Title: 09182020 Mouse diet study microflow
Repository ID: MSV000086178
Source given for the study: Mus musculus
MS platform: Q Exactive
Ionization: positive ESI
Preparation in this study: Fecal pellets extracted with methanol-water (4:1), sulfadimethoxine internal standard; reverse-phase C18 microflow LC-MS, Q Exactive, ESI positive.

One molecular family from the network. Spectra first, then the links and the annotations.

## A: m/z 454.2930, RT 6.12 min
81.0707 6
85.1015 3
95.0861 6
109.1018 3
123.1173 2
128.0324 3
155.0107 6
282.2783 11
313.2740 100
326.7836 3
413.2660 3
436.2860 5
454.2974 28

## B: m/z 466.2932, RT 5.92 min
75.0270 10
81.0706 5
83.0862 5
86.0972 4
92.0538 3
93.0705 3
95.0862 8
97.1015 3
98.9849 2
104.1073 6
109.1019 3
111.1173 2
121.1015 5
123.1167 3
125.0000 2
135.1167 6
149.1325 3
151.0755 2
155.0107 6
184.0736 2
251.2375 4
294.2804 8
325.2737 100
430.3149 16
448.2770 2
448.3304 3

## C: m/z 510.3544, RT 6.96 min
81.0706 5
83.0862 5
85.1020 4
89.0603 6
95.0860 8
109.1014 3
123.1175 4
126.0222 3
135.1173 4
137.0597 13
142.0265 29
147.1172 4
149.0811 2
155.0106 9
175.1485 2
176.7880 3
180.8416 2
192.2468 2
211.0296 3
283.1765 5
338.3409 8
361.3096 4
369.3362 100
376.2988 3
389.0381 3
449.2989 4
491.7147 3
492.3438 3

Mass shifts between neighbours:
C = A +C4H8 (56.0614)
B = A +C (12.0002)

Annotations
A: Assigned ions: 313.2740 C19H37O3+, 155.0107 C3H8O5P+, 95.0861 C7H11+, 81.0707 C6H9+. [M+H]+ of LPE 16:0, C21H44NO7P (rule-based lipid annotation).
C: Main product ions: 369.3362 C23H45O3+, 142.0265 C2H9NO4P+, 137.0597 C8H9O2+. [M+H]+ of LPE 20:0, C25H52NO7P (rule-based lipid annotation).
B: Assigned ions: 325.2737 C20H37O3+, 294.2804 C19H36NO+, 155.0107 C3H8O5P+, 95.0862 C7H11+. LPE 17:1, C22H44NO7P, [M+H]+; lysophosphatidylethanolamine by its class-specific fragments.
